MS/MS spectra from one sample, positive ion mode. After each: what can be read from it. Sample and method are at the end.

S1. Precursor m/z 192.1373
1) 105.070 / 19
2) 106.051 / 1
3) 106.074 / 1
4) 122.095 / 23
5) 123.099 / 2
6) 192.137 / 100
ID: Ion C12H18NO+, likely [M+H]+ of C12H17NO; structure open. RT = 3.8 min.
Assigned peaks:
  192.137 C12H18NO+ precursor
  122.095 C8H12N+ (loss of C4H6O)
  105.070 C8H9+ (loss of C4H9NO)
Possible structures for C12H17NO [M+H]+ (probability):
  0.24 N-Phenethylisobutyramide, CC(C)C(=O)NCCc1ccccc1
  0.13 C4 0 N-Acyl 2-phenylethylamine, CCCC(=O)NCCc1ccccc1
  0.63 other

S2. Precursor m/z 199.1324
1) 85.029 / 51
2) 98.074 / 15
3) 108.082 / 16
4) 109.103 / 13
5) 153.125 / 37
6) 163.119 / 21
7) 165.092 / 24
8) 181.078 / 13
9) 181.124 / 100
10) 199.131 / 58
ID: The ion is C11H19O3+. RT = 3.7 min.
Assigned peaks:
  199.131 C11H19O3+ precursor
  181.124 C11H17O2+ (loss of H2O)
  165.092 C10H13O2+ (loss of CH6O)
  109.103 C8H13+ (loss of C3H6O3)
  85.029 C4H5O2+ (loss of C7H14O)

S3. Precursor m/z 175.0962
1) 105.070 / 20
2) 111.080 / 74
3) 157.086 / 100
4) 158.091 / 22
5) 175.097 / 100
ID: Ion C8H15O4+, likely [M+H]+ of C8H14O4; structure open. RT = 2.6 min.
Assigned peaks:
  175.097 C8H15O4+ precursor
  157.086 C8H13O3+ (loss of H2O)
  111.080 C7H11O+ (loss of CH2O2 + H2O)
Possible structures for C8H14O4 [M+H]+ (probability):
  0.16 Suberic acid, O=C(O)CCCCCCC(=O)O
  0.84 other

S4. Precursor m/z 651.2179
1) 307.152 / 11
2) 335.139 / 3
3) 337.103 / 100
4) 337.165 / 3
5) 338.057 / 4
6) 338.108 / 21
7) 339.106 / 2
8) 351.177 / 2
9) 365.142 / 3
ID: The ion is C36H36NaO10+. RT = 3.1 min

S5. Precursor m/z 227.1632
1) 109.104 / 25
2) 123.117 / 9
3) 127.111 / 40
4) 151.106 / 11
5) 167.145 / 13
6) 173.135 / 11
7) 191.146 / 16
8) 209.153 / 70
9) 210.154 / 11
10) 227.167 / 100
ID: Ion C13H23O3+, likely [M+H]+ of C13H22O3; structure open. RT = 3.0 min.
Assigned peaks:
  227.167 C13H23O3+ precursor
  209.153 C13H21O2+ (loss of H2O)
  167.145 C11H19O+ (loss of C2H4O2)
  127.111 C8H15O+ (loss of C5H8O2)
  123.117 C9H15+ (loss of C4H8O3)
Possible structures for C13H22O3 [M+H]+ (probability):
  0.24 6,6-dimethyl-2,5,10-undecanetrione, CC(=O)CCCC(C)(C)C(=O)CCC(C)=O
  0.76 other

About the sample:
Sample origin: Homo sapiens
Instrument: maXis
Run details: treatment: decomposition of donor body outdoors; clinical group: deceased; material: skin swab; method: reverse phase C18, positive ESI, maXis II; extract: 80% methanol
Study: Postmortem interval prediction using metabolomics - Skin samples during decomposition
